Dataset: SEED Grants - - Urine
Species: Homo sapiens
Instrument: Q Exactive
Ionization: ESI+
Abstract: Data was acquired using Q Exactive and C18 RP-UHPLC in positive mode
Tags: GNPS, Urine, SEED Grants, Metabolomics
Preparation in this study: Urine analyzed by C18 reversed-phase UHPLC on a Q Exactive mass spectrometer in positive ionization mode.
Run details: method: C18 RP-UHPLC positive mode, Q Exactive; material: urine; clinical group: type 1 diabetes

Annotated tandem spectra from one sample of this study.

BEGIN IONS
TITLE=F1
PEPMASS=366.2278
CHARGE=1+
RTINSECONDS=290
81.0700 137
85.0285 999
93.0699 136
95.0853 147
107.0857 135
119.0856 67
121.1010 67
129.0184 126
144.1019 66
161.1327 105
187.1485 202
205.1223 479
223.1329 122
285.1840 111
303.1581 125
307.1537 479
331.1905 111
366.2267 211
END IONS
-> Tentative composition C20H32NO5+. (p = 0.83).
Fragment ions: 81.0700 C6H9+ | 85.0285 C4H5O2+ | 93.0699 C7H9+ | 95.0853 C7H11+ | 107.0857 C8H11+ | 119.0856 C9H11+ | 121.1010 C9H13+ | 129.0184 C5H5O4+ | 144.1019 C7H14NO2+ | 161.1327 C12H17+ | 187.1485 C14H19+ (C6H13NO5 lost) | 205.1223 C13H17O2+ (C7H15NO3 lost) | 223.1329 C13H19O3+ (C7H13NO2 lost) | 285.1840 C19H25O2+ (CH7NO3 lost) | 303.1581 C18H23O4+ (C2H9NO lost) | 307.1537 C17H23O5+ (C3H9N lost) | 331.1905 C20H27O4+ (H2O + NH3 lost) | 366.2267 C20H32NO5+ precursor

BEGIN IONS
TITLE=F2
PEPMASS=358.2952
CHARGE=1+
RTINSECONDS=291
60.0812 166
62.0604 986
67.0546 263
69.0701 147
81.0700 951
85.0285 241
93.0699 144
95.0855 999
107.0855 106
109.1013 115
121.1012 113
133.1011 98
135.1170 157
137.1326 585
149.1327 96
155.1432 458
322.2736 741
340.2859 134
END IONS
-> Composition C20H40NO4+; not identified further. (p = 0.99).
Fragment ions: 60.0812 C3H10N+ | 62.0604 C2H8NO+ | 67.0546 C5H7+ | 69.0701 C5H9+ | 81.0700 C6H9+ | 85.0285 C4H5O2+ | 93.0699 C7H9+ | 95.0855 C7H11+ | 107.0855 C8H11+ | 109.1013 C8H13+ | 121.1012 C9H13+ | 133.1011 C10H13+ | 135.1170 C10H15+ | 137.1326 C10H17+ | 149.1327 C11H17+ | 155.1432 C10H19O+ | 322.2736 C20H36NO2+ (2 H2O lost) | 340.2859 C20H38NO3+ (H2O lost)

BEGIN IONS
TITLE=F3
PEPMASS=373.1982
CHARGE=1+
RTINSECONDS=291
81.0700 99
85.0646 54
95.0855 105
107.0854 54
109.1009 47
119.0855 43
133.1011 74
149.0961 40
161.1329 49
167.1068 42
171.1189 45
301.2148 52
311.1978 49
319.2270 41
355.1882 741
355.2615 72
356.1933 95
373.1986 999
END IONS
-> Ion C20H30NaO5+, likely [M+Na]+ of C20H30O5; structure open. (p = 0.97).
Fragment ions: 81.0700 C6H9+ | 85.0646 C5H9O+ | 95.0855 C7H11+ | 107.0854 C8H11+ | 109.1009 C8H13+ | 119.0855 C9H11+ | 133.1011 C10H13+ | 149.0961 C10H13O+ | 161.1329 C12H17+ | 167.1068 C10H15O2+ | 301.2148 C18H30NaO2+ (C2O3 lost) | 311.1978 C19H28NaO2+ (CH2O3 lost) | 355.1882 C20H28NaO4+ (H2O lost) | 373.1986 C20H30NaO5+ precursor

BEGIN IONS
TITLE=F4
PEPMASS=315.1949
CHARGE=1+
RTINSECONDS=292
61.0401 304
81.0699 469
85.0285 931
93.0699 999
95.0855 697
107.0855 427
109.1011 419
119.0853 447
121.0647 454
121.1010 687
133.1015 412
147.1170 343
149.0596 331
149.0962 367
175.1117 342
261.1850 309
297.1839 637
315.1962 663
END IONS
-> Composition C20H27O3+; not identified further. (p = 1.00).
Fragment ions: 81.0699 C6H9+ | 85.0285 C4H5O2+ | 93.0699 C7H9+ | 95.0855 C7H11+ | 107.0855 C8H11+ | 109.1011 C8H13+ | 119.0853 C9H11+ (C11H16O3 lost) | 121.0647 C8H9O+ (C12H18O2 lost) | 121.1010 C9H13+ (C11H14O3 lost) | 133.1015 C10H13+ (C10H14O3 lost) | 147.1170 C11H15+ (C9H12O3 lost) | 149.0596 C9H9O2+ (C11H18O lost) | 149.0962 C10H13O+ (C10H14O2 lost) | 175.1117 C12H15O+ (C8H12O2 lost) | 261.1850 C17H25O2+ (C3H2O lost) | 297.1839 C20H25O2+ (H2O lost) | 315.1962 C20H27O3+ precursor

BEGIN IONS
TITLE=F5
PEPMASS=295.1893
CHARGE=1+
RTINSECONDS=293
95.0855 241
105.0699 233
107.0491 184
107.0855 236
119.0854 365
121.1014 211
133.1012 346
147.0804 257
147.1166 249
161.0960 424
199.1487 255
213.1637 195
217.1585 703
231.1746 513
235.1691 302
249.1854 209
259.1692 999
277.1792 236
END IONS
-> Composition C17H27O4+; not identified further. (p = 0.96).
Fragment ions: 95.0855 C7H11+ | 105.0699 C8H9+ (C9H18O4 lost) | 107.0491 C7H7O+ (C10H20O3 lost) | 107.0855 C8H11+ (C9H16O4 lost) | 119.0854 C9H11+ (C8H16O4 lost) | 121.1014 C9H13+ (C8H14O4 lost) | 133.1012 C10H13+ (C7H14O4 lost) | 147.0804 C10H11O+ (C7H16O3 lost) | 147.1166 C11H15+ (C6H12O4 lost) | 161.0960 C11H13O+ (C6H14O3 lost) | 199.1487 C15H19+ (C2H8O4 lost) | 213.1637 C16H21+ (CH6O4 lost) | 217.1585 C15H21O+ (C2H6O3 lost) | 231.1746 C16H23O+ (CH2O2 + H2O lost) | 235.1691 C15H23O2+ (C2H4O2 lost) | 249.1854 C16H25O2+ (CH2O2 lost) | 259.1692 C17H23O2+ (2 H2O lost) | 277.1792 C17H25O3+ (H2O lost)

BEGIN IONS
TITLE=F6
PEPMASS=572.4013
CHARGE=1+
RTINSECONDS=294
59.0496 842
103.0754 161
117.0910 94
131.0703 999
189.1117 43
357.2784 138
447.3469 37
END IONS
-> Ion C27H58NO11+, likely [M+NH4]+ of C27H54O11; structure open. (p = 0.98).
Fragment ions: 59.0496 C3H7O+ | 103.0754 C5H11O2+ | 117.0910 C6H13O2+ | 131.0703 C6H11O3+ | 189.1117 C9H17O4+
Ranked candidates for C27H54O11 [M+NH4]+: CC(O)COC(C)COC(C)COC(C)COC(C)COC(C)COC(C)COC(C)COC(C)C(=O)O (in silico) (0.10) | CC(O)COC(C)COC(C)COC(C)C(=O)OC(C)COC(C)COC(C)COC(C)COC(C)CO (0.08) | CC(O)COC(C)COC(C)COC(C)COC(C)COC(C)COC(C)COC(C)COCCC(=O)O (0.07) | none of these (0.75)

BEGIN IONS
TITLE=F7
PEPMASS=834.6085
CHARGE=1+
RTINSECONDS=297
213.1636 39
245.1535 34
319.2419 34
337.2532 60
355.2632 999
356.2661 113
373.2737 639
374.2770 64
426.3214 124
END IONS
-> Composition C48H84NO10+; not identified further. (p = 0.97).
Fragment ions: 337.2532 C24H33O+ | 355.2632 C24H35O2+ | 373.2737 C24H37O3+ | 426.3214 C24H44NO5+

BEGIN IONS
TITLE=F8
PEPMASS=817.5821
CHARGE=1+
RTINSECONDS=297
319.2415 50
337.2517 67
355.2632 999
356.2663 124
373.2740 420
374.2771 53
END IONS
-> Composition C48H81O10+; not identified further. (p = 1.00).
Fragment ions: 319.2415 C24H31+ | 337.2517 C24H33O+ | 355.2632 C24H35O2+ | 373.2740 C24H37O3+
Ranked candidates for C24H40O5 [2M+H]+: cholic acid, CC(CCC(=O)O)C1CCC2C3C(O)CC4CC(O)CCC4(C)C3CC(O)C12C (0.30) | none of these (0.70)

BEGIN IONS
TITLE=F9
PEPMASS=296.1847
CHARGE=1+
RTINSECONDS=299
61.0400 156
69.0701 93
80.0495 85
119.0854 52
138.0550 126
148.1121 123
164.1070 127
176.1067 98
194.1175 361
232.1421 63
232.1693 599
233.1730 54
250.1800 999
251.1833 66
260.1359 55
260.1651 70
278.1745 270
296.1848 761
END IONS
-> Ion C16H26NO4+, likely [M+H]+ of C16H25NO4; structure open. (p = 0.94).
Fragment ions: 69.0701 C5H9+ | 80.0495 C5H6N+ | 119.0854 C9H11+ (C7H15NO4 lost) | 138.0550 C7H8NO2+ (C9H18O2 lost) | 148.1121 C10H14N+ (C6H12O4 lost) | 164.1070 C10H14NO+ (C6H12O3 lost) | 176.1067 C11H14NO+ (C5H12O3 lost) | 194.1175 C11H16NO2+ (C5H10O2 lost) | 232.1693 C15H22NO+ (CH2O2 + H2O lost) | 250.1800 C15H24NO2+ (CH2O2 lost) | 260.1651 C16H22NO2+ (2 H2O lost) | 278.1745 C16H24NO3+ (H2O lost) | 296.1848 C16H26NO4+ precursor

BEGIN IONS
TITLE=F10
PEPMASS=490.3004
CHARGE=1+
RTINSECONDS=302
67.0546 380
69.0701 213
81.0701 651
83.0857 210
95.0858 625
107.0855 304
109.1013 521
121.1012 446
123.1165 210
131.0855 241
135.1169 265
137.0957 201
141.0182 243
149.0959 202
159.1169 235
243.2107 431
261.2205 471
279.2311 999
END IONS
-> Ion C24H44NO9+, likely [M+NH4]+ of C24H40O9; structure open. (p = 0.97).
Fragment ions: 67.0546 C5H7+ | 69.0701 C5H9+ | 81.0701 C6H9+ | 83.0857 C6H11+ | 95.0858 C7H11+ | 107.0855 C8H11+ | 109.1013 C8H13+ | 121.1012 C9H13+ | 123.1165 C9H15+ | 131.0855 C10H11+ | 135.1169 C10H15+ | 137.0957 C9H13O+ | 141.0182 C6H5O4+ | 149.0959 C10H13O+ | 159.1169 C12H15+ | 243.2107 C18H27+ | 261.2205 C18H29O+ | 279.2311 C18H31O2+

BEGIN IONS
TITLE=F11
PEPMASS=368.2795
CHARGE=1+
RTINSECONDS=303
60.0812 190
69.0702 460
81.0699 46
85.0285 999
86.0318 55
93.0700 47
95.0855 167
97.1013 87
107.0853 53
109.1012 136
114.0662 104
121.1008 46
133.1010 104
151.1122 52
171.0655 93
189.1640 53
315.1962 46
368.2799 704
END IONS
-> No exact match. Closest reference: CAR 18:2 ([M+H]+ 424.3421), shifted by -56.0626 (-C4H8). That gives C21H37NO4 ([M+H]+). The formula is firmer than the structure.
Fragment ions: 60.0812 C3H10N+ | 69.0702 C5H9+ | 81.0699 C6H9+ | 85.0285 C4H5O2+ | 95.0855 C7H11+ | 97.1013 C7H13+ | 109.1012 C8H13+ | 121.1008 C9H13+ | 189.1640 C14H21+ (C7H17NO4 lost) | 368.2799 C21H38NO4+ precursor

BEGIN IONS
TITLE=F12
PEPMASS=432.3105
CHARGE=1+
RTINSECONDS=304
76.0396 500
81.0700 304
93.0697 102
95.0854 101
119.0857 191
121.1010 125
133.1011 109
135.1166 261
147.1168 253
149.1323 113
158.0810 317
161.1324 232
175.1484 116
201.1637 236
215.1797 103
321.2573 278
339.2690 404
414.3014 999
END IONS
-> Composition C26H42NO4+; not identified further. (p = 1.00).
Fragment ions: 76.0396 C2H6NO2+ | 81.0700 C6H9+ | 93.0697 C7H9+ | 95.0854 C7H11+ | 119.0857 C9H11+ | 121.1010 C9H13+ | 133.1011 C10H13+ | 135.1166 C10H15+ | 147.1168 C11H15+ | 149.1323 C11H17+ | 158.0810 C7H12NO3+ | 161.1324 C12H17+ | 175.1484 C13H19+ | 201.1637 C15H21+ | 215.1797 C16H23+ | 321.2573 C24H33+ (C2H9NO4 lost) | 339.2690 C24H35O+ (C2H7NO3 lost) | 414.3014 C26H40NO3+ (H2O lost)

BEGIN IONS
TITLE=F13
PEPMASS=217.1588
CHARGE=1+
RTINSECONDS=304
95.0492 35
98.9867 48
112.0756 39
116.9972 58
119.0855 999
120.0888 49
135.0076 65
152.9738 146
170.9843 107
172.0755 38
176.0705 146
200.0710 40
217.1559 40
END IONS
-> Composition C15H21O+; not identified further. This ion alone may not settle the call. (p = 0.92).
Fragment ions: 119.0855 C9H11+ (C6H10O lost)

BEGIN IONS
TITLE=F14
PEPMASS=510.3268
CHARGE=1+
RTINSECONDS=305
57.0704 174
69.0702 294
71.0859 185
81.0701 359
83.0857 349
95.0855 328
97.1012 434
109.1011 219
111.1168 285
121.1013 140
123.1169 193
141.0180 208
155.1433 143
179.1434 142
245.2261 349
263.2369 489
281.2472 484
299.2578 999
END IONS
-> Ion C24H48NO10+, likely [M+NH4]+ of C24H44O10; structure open. (p = 0.93).
Fragment ions: 57.0704 C4H9+ | 69.0702 C5H9+ | 71.0859 C5H11+ | 81.0701 C6H9+ | 83.0857 C6H11+ | 95.0855 C7H11+ | 97.1012 C7H13+ | 109.1011 C8H13+ | 111.1168 C8H15+ | 121.1013 C9H13+ | 123.1169 C9H15+ | 141.0180 C6H5O4+ | 155.1433 C10H19O+ | 179.1434 C12H19O+ | 245.2261 C18H29+ | 263.2369 C18H31O+ | 281.2472 C18H33O2+ | 299.2578 C18H35O3+

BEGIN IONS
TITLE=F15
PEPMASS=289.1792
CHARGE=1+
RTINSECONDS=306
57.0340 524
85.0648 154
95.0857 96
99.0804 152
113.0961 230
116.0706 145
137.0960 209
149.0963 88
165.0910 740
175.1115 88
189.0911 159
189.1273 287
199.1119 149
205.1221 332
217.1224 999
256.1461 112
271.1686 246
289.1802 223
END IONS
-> Composition C18H25O3+; not identified further. (p = 0.99).
Fragment ions: 57.0340 C3H5O+ | 85.0648 C5H9O+ | 95.0857 C7H11+ (C11H14O3 lost) | 99.0804 C6H11O+ (C12H14O2 lost) | 113.0961 C7H13O+ (C11H12O2 lost) | 137.0960 C9H13O+ (C9H12O2 lost) | 149.0963 C10H13O+ (C8H12O2 lost) | 165.0910 C10H13O2+ (C8H12O lost) | 175.1115 C12H15O+ (C6H10O2 lost) | 189.0911 C12H13O2+ (C6H12O lost) | 189.1273 C13H17O+ (C5H8O2 lost) | 199.1119 C14H15O+ (C4H10O2 lost) | 205.1221 C13H17O2+ (C5H8O lost) | 217.1224 C14H17O2+ (C4H8O lost) | 256.1461 C17H20O2+• | 271.1686 C18H23O2+ (H2O lost) | 289.1802 C18H25O3+ precursor

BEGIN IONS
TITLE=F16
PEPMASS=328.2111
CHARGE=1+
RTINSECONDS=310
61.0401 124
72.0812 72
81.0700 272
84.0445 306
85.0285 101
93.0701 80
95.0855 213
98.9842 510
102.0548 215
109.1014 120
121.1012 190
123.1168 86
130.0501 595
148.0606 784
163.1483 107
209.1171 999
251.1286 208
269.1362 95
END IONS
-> Composition C17H30NO5+; not identified further. Class: Carboxylic acids and derivatives. (p = 0.99).
Fragment ions: 72.0812 C4H10N+ | 81.0700 C6H9+ | 84.0445 C4H6NO+ | 85.0285 C4H5O2+ | 93.0701 C7H9+ | 95.0855 C7H11+ | 102.0548 C4H8NO2+ | 109.1014 C8H13+ | 121.1012 C9H13+ | 123.1168 C9H15+ | 130.0501 C5H8NO3+ (C12H22O2 lost) | 148.0606 C5H10NO4+ (C12H20O lost) | 163.1483 C12H19+ (C5H11NO5 lost) | 209.1171 C12H17O3+ (C5H13NO2 lost) | 251.1286 C14H19O4+ (C3H11NO lost)

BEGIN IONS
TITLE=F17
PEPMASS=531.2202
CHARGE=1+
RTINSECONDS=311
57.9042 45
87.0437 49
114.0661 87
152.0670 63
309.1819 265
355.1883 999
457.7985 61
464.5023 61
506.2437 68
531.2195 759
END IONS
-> Composition C26H36NaO10+; not identified further. (p = 0.98).
Fragment ions: 87.0437 C4H7O2+ | 309.1819 C19H26NaO2+ | 355.1883 C20H28NaO4+ (C6H8O6 lost) | 531.2195 C26H36NaO10+ precursor

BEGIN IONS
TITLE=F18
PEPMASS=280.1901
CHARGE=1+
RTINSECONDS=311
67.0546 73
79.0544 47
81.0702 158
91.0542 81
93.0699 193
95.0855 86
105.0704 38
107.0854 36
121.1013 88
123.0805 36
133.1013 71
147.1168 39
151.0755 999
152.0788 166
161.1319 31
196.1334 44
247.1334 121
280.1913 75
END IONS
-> Composition C16H26NO3+; not identified further. (p = 0.98).
Fragment ions: 67.0546 C5H7+ | 79.0544 C6H7+ | 81.0702 C6H9+ (C10H17NO3 lost) | 91.0542 C7H7+ (C9H19NO3 lost) | 93.0699 C7H9+ (C9H17NO3 lost) | 95.0855 C7H11+ (C9H15NO3 lost) | 121.1013 C9H13+ (C7H13NO3 lost) | 133.1013 C10H13+ (C6H13NO3 lost) | 151.0755 C9H11O2+ (C7H15NO lost) | 196.1334 C11H18NO2+ (C5H8O lost) | 280.1913 C16H26NO3+ precursor

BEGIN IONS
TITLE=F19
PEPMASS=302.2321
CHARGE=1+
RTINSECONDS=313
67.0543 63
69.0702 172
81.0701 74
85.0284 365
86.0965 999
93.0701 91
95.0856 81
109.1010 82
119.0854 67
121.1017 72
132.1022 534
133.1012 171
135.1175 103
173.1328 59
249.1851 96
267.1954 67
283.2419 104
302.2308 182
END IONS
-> Composition C16H32NO4+; not identified further. (p = 0.93).
Fragment ions: 67.0543 C5H7+ | 69.0702 C5H9+ | 81.0701 C6H9+ | 85.0284 C4H5O2+ | 86.0965 C5H12N+ | 93.0701 C7H9+ | 95.0856 C7H11+ | 109.1010 C8H13+ (C8H19NO4 lost) | 119.0854 C9H11+ (C7H21NO4 lost) | 121.1017 C9H13+ (C7H19NO4 lost) | 132.1022 C6H14NO2+ (C10H18O2 lost) | 133.1012 C10H13+ (C6H19NO4 lost) | 135.1175 C10H15+ (C6H17NO4 lost) | 173.1328 C13H17+ (C3H15NO4 lost) | 249.1851 C16H25O2+ (2 H2O + NH3 lost) | 267.1954 C16H27O3+ (H2O + NH3 lost) | 302.2308 C16H32NO4+ precursor

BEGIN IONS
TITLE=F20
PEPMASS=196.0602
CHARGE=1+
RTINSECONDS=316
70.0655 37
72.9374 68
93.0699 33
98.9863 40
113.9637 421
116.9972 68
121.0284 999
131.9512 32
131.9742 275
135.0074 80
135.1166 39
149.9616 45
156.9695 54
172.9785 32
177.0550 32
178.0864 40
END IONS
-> Composition C9H10NO4+; not identified further. (p = 1.00).
Fragment ions: 121.0284 C7H5O2+ (C2H5NO2 lost)

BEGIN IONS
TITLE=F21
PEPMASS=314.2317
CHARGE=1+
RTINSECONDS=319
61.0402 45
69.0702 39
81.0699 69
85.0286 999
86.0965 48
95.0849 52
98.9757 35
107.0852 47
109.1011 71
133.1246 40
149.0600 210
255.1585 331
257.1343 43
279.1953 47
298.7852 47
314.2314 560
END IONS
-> Composition C17H32NO4+; not identified further. (p = 1.00).
Fragment ions: 81.0699 C6H9+ | 85.0286 C4H5O2+ | 86.0965 C5H12N+ | 95.0849 C7H11+ | 107.0852 C8H11+ | 109.1011 C8H13+ | 149.0600 C9H9O2+ (C8H23NO2 lost) | 255.1585 C14H23O4+ (C3H9N lost) | 279.1953 C17H27O3+ (H2O + NH3 lost) | 314.2314 C17H32NO4+ precursor

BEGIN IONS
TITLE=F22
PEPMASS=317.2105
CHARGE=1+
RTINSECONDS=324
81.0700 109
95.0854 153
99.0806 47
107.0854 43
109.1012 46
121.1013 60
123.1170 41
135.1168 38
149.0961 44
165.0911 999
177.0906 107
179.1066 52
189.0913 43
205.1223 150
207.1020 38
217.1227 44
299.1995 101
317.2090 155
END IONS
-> Composition C20H29O3+; not identified further. (p = 1.00).
Fragment ions: 81.0700 C6H9+ | 95.0854 C7H11+ | 99.0806 C6H11O+ | 107.0854 C8H11+ | 109.1012 C8H13+ | 121.1013 C9H13+ (C11H16O3 lost) | 123.1170 C9H15+ (C11H14O3 lost) | 149.0961 C10H13O+ (C10H16O2 lost) | 165.0911 C10H13O2+ (C10H16O lost) | 177.0906 C11H13O2+ (C9H16O lost) | 179.1066 C11H15O2+ (C9H14O lost) | 189.0913 C12H13O2+ (C8H16O lost) | 205.1223 C13H17O2+ (C7H12O lost) | 217.1227 C14H17O2+ (C6H12O lost) | 299.1995 C20H27O2+ (H2O lost) | 317.2090 C20H29O3+ precursor

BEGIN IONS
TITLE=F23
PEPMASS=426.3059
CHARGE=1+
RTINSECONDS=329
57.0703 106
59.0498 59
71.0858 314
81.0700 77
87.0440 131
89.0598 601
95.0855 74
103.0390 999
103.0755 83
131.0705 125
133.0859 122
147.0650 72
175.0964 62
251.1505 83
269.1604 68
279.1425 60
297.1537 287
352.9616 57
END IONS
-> Ion C20H44NO8+, likely [M+NH4]+ of C20H40O8; structure open. Class: Carboxylic acids and derivatives. (p = 0.97).
Fragment ions: 57.0703 C4H9+ | 59.0498 C3H7O+ | 71.0858 C5H11+ | 81.0700 C6H9+ | 87.0440 C4H7O2+ | 89.0598 C4H9O2+ | 95.0855 C7H11+ | 103.0390 C4H7O3+ | 103.0755 C5H11O2+ | 131.0705 C6H11O3+ | 133.0859 C6H13O3+ | 147.0650 C6H11O4+ | 175.0964 C8H15O4+ | 269.1604 C11H25O7+ (C9H19NO lost) | 297.1537 C12H25O8+ (C8H19N lost)

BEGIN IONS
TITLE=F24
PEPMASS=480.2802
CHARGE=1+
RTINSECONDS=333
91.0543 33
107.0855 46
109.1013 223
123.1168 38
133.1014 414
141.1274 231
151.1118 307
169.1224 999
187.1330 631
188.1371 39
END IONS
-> Ion C22H42NO10+, likely [M+NH4]+ of C22H38O10; structure open. Class: Fatty Acyls. (p = 0.96).
Fragment ions: 107.0855 C8H11+ | 109.1013 C8H13+ | 133.1014 C10H13+ | 141.1274 C9H17O+ | 151.1118 C10H15O+ | 169.1224 C10H17O2+ | 187.1330 C10H19O3+

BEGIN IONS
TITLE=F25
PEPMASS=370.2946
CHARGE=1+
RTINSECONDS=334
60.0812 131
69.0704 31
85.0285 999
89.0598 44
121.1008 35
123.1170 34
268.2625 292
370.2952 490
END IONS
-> Composition C21H40NO4+; not identified further. (p = 1.00).
Fragment ions: 60.0812 C3H10N+ | 85.0285 C4H5O2+ | 268.2625 C17H34NO+ (C4H6O3 lost) | 370.2952 C21H40NO4+ precursor

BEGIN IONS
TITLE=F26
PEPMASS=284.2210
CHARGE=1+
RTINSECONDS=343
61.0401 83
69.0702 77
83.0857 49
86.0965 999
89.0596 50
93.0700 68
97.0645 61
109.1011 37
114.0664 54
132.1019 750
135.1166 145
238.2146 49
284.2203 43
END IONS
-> Ion C16H30NO3+, likely [M+H]+ of C16H29NO3; structure open. Class: Carboxylic acids and derivatives. (p = 0.72).
Fragment ions: 69.0702 C5H9+ | 83.0857 C6H11+ | 86.0965 C5H12N+ (C11H18O3 lost) | 93.0700 C7H9+ (C9H21NO3 lost) | 97.0645 C6H9O+ (C10H21NO2 lost) | 132.1019 C6H14NO2+ (C10H16O lost) | 135.1166 C10H15+ (C6H15NO3 lost) | 284.2203 C16H30NO3+ precursor

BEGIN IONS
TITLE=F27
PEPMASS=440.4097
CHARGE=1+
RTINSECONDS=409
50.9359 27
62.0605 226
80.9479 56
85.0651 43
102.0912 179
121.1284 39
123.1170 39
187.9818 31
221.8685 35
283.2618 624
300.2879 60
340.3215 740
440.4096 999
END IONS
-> Ion C27H54NO3+, likely [M+H]+ of C27H53NO3; structure open. (p = 0.97).
Fragment ions: 62.0605 C2H8NO+ | 85.0651 C5H9O+ | 102.0912 C5H12NO+ | 123.1170 C9H15+ | 340.3215 C21H42NO2+ (C6H12O lost) | 440.4096 C27H54NO3+ precursor
Ranked candidates for C27H53NO3 [M+H]+: CCCCCCCCCCCCCCCC(=O)OCCN1C(C)(C)CC(O)CC1(C)C (in silico) (0.20) | none of these (0.80)

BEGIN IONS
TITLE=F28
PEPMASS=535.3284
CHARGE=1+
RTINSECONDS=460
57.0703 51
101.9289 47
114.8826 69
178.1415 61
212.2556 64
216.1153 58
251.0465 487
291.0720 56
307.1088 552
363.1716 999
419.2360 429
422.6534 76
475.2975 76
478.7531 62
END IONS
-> Unassigned.

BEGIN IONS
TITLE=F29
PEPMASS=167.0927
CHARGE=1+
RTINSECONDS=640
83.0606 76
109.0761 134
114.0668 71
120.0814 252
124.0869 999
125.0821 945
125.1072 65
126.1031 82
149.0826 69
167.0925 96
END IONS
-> Composition C7H11N4O+; not identified further. (p = 0.97).
Fragment ions: 83.0606 C4H7N2+ (C3H4N2O lost) | 109.0761 C6H9N2+ (CH2N2O lost) | 114.0668 C4H8N3O+ (C3H3N lost) | 124.0869 C6H10N3+ (HNCO lost) | 125.0821 C5H9N4+ (C2H2O lost) | 149.0826 C7H9N4+ (H2O lost) | 167.0925 C7H11N4O+ precursor
